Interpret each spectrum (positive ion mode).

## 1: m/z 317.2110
{"peak_list": [[91.0532,100,"C7H7+"],[128.0614,93,"C10H8+•"],[105.0681,44],[69.0703,39,"C5H9+"],[81.0697,37,"C6H9+"],[79.0543,36,"C6H7+"],[145.0657,32,"C10H9O+"],[130.0745,30],[141.0676,27],[142.0740,27],[107.0856,26,"C8H11+"],[183.0938,26],[157.0988,21],[121.0641,21,"C8H9O+"]]}
Annotation: Composition C20H29O3+; not identified further. Estimated probability 0.99. It comes off at 3.1 min.
Possible structures for C20H28O3 [M+H]+ (probability): 0.13 methandienone m, CC12C=CC(=O)C=C1C(O)CC1C2CCC2(C)C1CCC2(C)O; 0.87 not listed

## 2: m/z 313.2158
{"peak_list": [[187.1106,100,"C13H15O+"],[147.1171,50,"C11H15+"],[145.1008,34,"C11H13+"],[211.1467,34],[267.2108,32,"C20H27+"],[225.1609,31],[169.1010,29,"C13H13+"],[159.1145,25],[185.1292,22],[171.0795,20,"C12H11O+"],[287.8501,20],[171.1125,20],[197.1304,19],[215.1425,18,"C15H19O+"]]}
Annotation: Composition C21H29O2+; not identified further. Estimated probability 0.98. It comes off at 2.5 min.

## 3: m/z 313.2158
{"peak_list": [[187.1120,100,"C13H15O+"],[188.1151,54],[147.1166,49,"C11H15+"],[253.1931,37],[147.0797,34,"C10H11O+"],[211.1469,33,"C16H19+"],[267.2102,31,"C20H27+"],[133.0975,30],[194.1246,26],[285.1834,25,"C19H25O2+"],[159.1269,23],[129.0690,22,"C10H9+"],[211.1120,22,"C15H15O+"],[100.9519,21]]}
Annotation: Composition C21H29O2+; not identified further. Estimated probability 0.97. It comes off at 2.9 min.

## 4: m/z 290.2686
{"peak_list": [[88.0754,100,"C4H10NO+"],[197.1061,26],[267.1845,25],[84.0804,17,"C5H10N+"],[228.1349,16],[200.8264,10],[150.9084,7],[140.0695,5]]}
Annotation: Composition C16H36NO3+; not identified further. Estimated probability 0.96. It comes off at 2.8 min.
Possible structures for C16H32O3 [M+NH4]+ (probability): 0.30 16-hydroxypalmitic acid, O=C(O)CCCCCCCCCCCCCCCO; 0.70 not listed

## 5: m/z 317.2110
{"peak_list": [[77.0393,100,"C6H5+"],[119.0841,91],[115.0536,88,"C9H7+"],[91.0540,86,"C7H7+"],[105.0718,77],[128.0601,76],[107.0862,71,"C8H11+"],[103.0547,67,"C8H7+"],[127.0544,65,"C10H7+"],[83.0487,54,"C5H7O+"],[60.0448,48],[146.0661,35],[67.0555,31],[146.0974,31]]}
Annotation: Composition C20H29O3+; not identified further. Estimated probability 0.98. It comes off at 3.4 min.
Possible structures for C20H28O3 [M+H]+ (probability): 0.13 methandienone m, CC12C=CC(=O)C=C1C(O)CC1C2CCC2(C)C1CCC2(C)O; 0.87 not listed

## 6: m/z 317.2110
{"peak_list": [[105.0705,100,"C8H9+"],[53.0381,86,"C4H5+"],[142.0759,75],[122.0657,73],[57.0702,71,"C4H9+"],[91.0534,68,"C7H7+"],[79.0526,66],[132.0883,64],[70.0729,58],[116.0611,56,"C9H8+•"],[153.0683,48],[241.1576,44,"C17H21O+"],[128.0611,41,"C10H8+•"],[103.0556,41]]}
Annotation: Composition C20H29O3+; not identified further. Estimated probability 0.99. It comes off at 2.4 min.

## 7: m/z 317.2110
{"peak_list": [[91.0538,100,"C7H7+"],[55.0546,83,"C4H7+"],[119.0841,42],[119.0474,33],[132.0869,30],[194.9201,29],[57.0693,25,"C4H9+"],[157.1012,24,"C12H13+"],[141.0685,24],[132.0563,22,"C9H8O+•"],[131.0819,21],[153.0723,21],[209.1336,18],[178.8452,17]]}
Annotation: Composition C20H29O3+; not identified further. Estimated probability 0.97. It comes off at 3.2 min.
Possible structures for C20H32O5 [M+H-2H2O]+ (probability): 0.14 PGI2, CCCCCC(O)C=CC1C(O)CC2OC(=CCCCC(=O)O)CC21; 0.86 not listed

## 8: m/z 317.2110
{"peak_list": [[105.0691,100,"C8H9+"],[79.0540,88,"C6H7+"],[81.0705,79,"C6H9+"],[121.1031,61],[55.0540,55,"C4H7+"],[149.0969,48,"C10H13O+"],[84.9590,45],[160.0825,41],[245.0945,40],[116.0584,38],[93.0688,36,"C7H9+"],[67.0535,34,"C5H7+"],[131.0839,28],[209.1308,27]]}
Annotation: Composition C20H29O3+; not identified further. Estimated probability 1.00. It comes off at 3.6 min.
Possible structures for C20H28O3 [M+H]+ (probability): 0.13 Cinerin i, CC=CCC1=C(C)C(OC(=O)C2C(C=C(C)C)C2(C)C)CC1=O; 0.04 CCC=CC1=C(C)C(OC(=O)C2C(C=C(C)C)C2(C)C)CC1=O; 0.83 not listed

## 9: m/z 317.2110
{"peak_list": [[79.0533,100,"C6H7+"],[93.0700,93,"C7H9+"],[131.0860,90,"C10H11+"],[91.0522,76],[109.0378,57],[302.1798,57],[129.0692,54,"C10H9+"],[77.0381,54,"C6H5+"],[213.1272,49,"C15H17O+"],[115.0547,46,"C9H7+"],[107.0861,37,"C8H11+"],[68.0583,35],[237.1438,29],[173.0945,26]]}
Annotation: Composition C20H29O3+; not identified further. Estimated probability 0.99. It comes off at 3.3 min.

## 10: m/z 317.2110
{"peak_list": [[95.0856,100,"C7H11+"],[91.0545,82,"C7H7+"],[81.0694,80,"C6H9+"],[120.0540,74],[93.0682,72],[105.0708,67,"C8H9+"],[200.1548,51,"C15H20+•"],[122.0222,49],[169.0997,49],[186.1277,48],[107.0474,47],[131.0862,46,"C10H11+"],[71.0492,45,"C4H7O+"],[56.9640,42]]}
Annotation: Composition C20H29O3+; not identified further. Estimated probability 1.00. It comes off at 3.3 min.

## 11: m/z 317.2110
{"peak_list": [[81.0691,100,"C6H9+"],[107.0853,78,"C8H11+"],[119.0855,56,"C9H11+"],[55.0544,54,"C4H7+"],[214.1358,53,"C15H18O+•"],[137.1294,44],[91.0537,43,"C7H7+"],[163.1115,42,"C11H15O+"],[135.1155,40],[105.0700,38,"C8H9+"],[117.0705,37,"C9H9+"],[197.1298,34],[77.0394,32,"C6H5+"],[112.0842,31]]}
Annotation: Composition C20H29O3+; not identified further. Estimated probability 1.00. It comes off at 3.4 min.

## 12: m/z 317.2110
{"peak_list": [[91.0532,100,"C7H7+"],[105.0693,38,"C8H9+"],[116.0573,34],[147.0785,33],[115.0553,31],[68.0574,27],[95.0846,27,"C7H11+"],[84.9589,24],[77.0391,23,"C6H5+"],[128.9624,23],[131.0841,22],[174.1008,22],[130.0777,20,"C10H10+•"],[55.0175,16,"C3H3O+"]]}
Annotation: Composition C20H29O3+; not identified further. Estimated probability 0.99. It comes off at 2.4 min.

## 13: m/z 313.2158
{"peak_list": [[91.0546,100,"C7H7+"],[143.0847,85,"C11H11+"],[105.0695,76,"C8H9+"],[128.0610,69,"C10H8+•"],[142.0765,66],[131.0484,54,"C9H7O+"],[77.0384,51,"C6H5+"],[168.0935,45,"C13H12+•"],[67.0549,43,"C5H7+"],[57.0691,38,"C4H9+"],[145.0990,33],[196.1244,32,"C15H16+•"],[181.1004,30,"C14H13+"],[81.0696,30,"C6H9+"]]}
Annotation: Composition C21H29O2+; not identified further. Estimated probability 0.90. It comes off at 2.5 min.
Possible structures for C21H28O2 [M+H]+ (probability): 0.13 C#CCC12CCC(O)CC1=CCC1C3CCC(=O)C3(C)CCC12; 0.05 C#CC1C=C2CC(O)CCC2(C)C2CCC3(C)C(=O)CCC3C12; 0.82 not listed

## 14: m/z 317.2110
{"peak_list": [[91.0543,100,"C7H7+"],[55.0539,67,"C4H7+"],[67.0533,59,"C5H7+"],[79.0542,52,"C6H7+"],[56.0493,50],[57.0690,45,"C4H9+"],[69.0342,41,"C4H5O+"],[107.0855,38,"C8H11+"],[117.0709,27],[188.1481,25],[116.0569,22],[143.0837,21],[144.0882,16],[224.0893,13]]}
Annotation: Composition C20H29O3+; not identified further. Estimated probability 0.98. It comes off at 3.4 min.
Possible structures for C20H32O5 [M+H-2H2O]+ (probability): 0.30 PGI2, CCCCCC(O)C=CC1C(O)CC2OC(=CCCCC(=O)O)CC21; 0.07 Prostaglandin H2, CCCCCC(O)C=CC1C2CC(OO2)C1CC=CCCCC(=O)O; 0.05 PGD2 (LMFA03010004), CCCCCC(O)C=CC1C(=O)CC(O)C1CC=CCCCC(=O)O; 0.58 not listed

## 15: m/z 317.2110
{"peak_list": [[91.0546,100,"C7H7+"],[105.0690,71,"C8H9+"],[95.0861,59,"C7H11+"],[55.0548,58,"C4H7+"],[79.0546,48,"C6H7+"],[127.0526,47],[115.0520,34],[198.1254,31],[77.0383,25,"C6H5+"],[169.0869,24],[186.1053,23],[216.0495,23],[128.0642,23],[189.9364,22]]}
Annotation: Composition C20H29O3+; not identified further. Estimated probability 0.92. It comes off at 2.7 min.

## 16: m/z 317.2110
{"peak_list": [[93.0694,100,"C7H9+"],[129.0702,67,"C10H9+"],[55.0542,54,"C4H7+"],[238.1295,34],[190.9124,34],[77.0385,34,"C6H5+"],[81.0683,30],[67.0547,30,"C5H7+"],[117.0695,28,"C9H9+"],[115.0545,27,"C9H7+"],[91.0543,25,"C7H7+"],[252.1263,20],[118.0853,19],[204.1377,18]]}
Annotation: Composition C20H29O3+; not identified further. Estimated probability 1.00. It comes off at 3.4 min.
Possible structures (probability): 0.30 PGI2, CCCCCC(O)C=CC1C(O)CC2OC(=CCCCC(=O)O)CC21 as [M+H-2H2O]+; 0.04 PGD2 (LMFA03010004), CCCCCC(O)C=CC1C(=O)CC(O)C1CC=CCCCC(=O)O as [M+H-2H2O]+; 0.03 15-deoxy-PGJ2, CCCCCC=CC=C1C(=O)C=CC1CC=CCCCC(=O)O as [M+H]+; 0.63 not listed

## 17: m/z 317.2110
{"peak_list": [[105.0700,100,"C8H9+"],[91.0542,46,"C7H7+"],[117.0560,39],[103.0542,36,"C8H7+"],[93.0702,33,"C7H9+"],[81.0709,31],[109.1007,26,"C8H13+"],[78.0407,26],[187.8859,24],[99.9045,24],[141.0667,23],[107.0861,20,"C8H11+"],[190.0641,19],[54.0333,19]]}
Annotation: Composition C20H29O3+; not identified further. Estimated probability 1.00. It comes off at 3.2 min.
Possible structures for C20H32O5 [M+H-2H2O]+ (probability): 0.06 PGI2, CCCCCC(O)C=CC1C(O)CC2OC(=CCCCC(=O)O)CC21; 0.04 Prostaglandin H2, CCCCCC(O)C=CC1C2CC(OO2)C1CC=CCCCC(=O)O; 0.90 not listed

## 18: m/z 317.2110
{"peak_list": [[91.0540,100,"C7H7+"],[67.0542,84,"C5H7+"],[105.0695,78,"C8H9+"],[107.0585,60],[107.0855,59,"C8H11+"],[93.0696,58,"C7H9+"],[55.0548,58,"C4H7+"],[77.0366,52],[179.0840,52],[129.0648,46],[117.0684,40],[154.0758,35],[70.0731,33],[202.9057,31]]}
Annotation: Composition C20H29O3+; not identified further. Estimated probability 0.99. It comes off at 3.1 min.
Possible structures for C20H32O5 [M+H-2H2O]+ (probability): 0.19 PGI2, CCCCCC(O)C=CC1C(O)CC2OC(=CCCCC(=O)O)CC21; 0.06 PGD2 (LMFA03010004), CCCCCC(O)C=CC1C(=O)CC(O)C1CC=CCCCC(=O)O; 0.05 Prostaglandin H2, CCCCCC(O)C=CC1C2CC(OO2)C1CC=CCCCC(=O)O; 0.70 not listed

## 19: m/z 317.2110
{"peak_list": [[65.0382,100,"C5H5+"],[109.1016,96,"C8H13+"],[95.0835,90],[79.0534,87,"C6H7+"],[116.0603,77],[108.0806,62],[133.0876,62],[81.0712,61],[55.0538,60,"C4H7+"],[155.0821,53],[103.0545,50,"C8H7+"],[145.1004,50,"C11H13+"],[156.0929,49,"C12H12+•"],[116.8909,47]]}
Annotation: Composition C20H29O3+; not identified further. Estimated probability 0.99. It comes off at 2.6 min.
Possible structures for C20H32O5 [M+H-2H2O]+ (probability): 0.10 PGI2, CCCCCC(O)C=CC1C(O)CC2OC(=CCCCC(=O)O)CC21; 0.90 not listed

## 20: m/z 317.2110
{"peak_list": [[91.0547,100,"C7H7+"],[157.1002,78,"C12H13+"],[131.0837,40],[55.0552,40,"C4H7+"],[188.1187,39,"C13H16O+•"],[136.0814,32],[123.0794,31,"C8H11O+"],[105.0321,30],[209.1315,28],[133.0636,27],[186.1265,26],[197.1293,23],[107.0477,22],[77.0389,19,"C6H5+"]]}
Annotation: Composition C20H29O3+; not identified further. Estimated probability 0.98. It comes off at 2.9 min.

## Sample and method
Species: Tunicata
Mass spectrometer: 6545 Q-TOF LC/MS
Preparation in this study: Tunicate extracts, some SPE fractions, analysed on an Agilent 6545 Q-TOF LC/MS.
Sample metadata: material: tunicate; method: Agilent 6545 Q-TOF LC/MS
Dataset: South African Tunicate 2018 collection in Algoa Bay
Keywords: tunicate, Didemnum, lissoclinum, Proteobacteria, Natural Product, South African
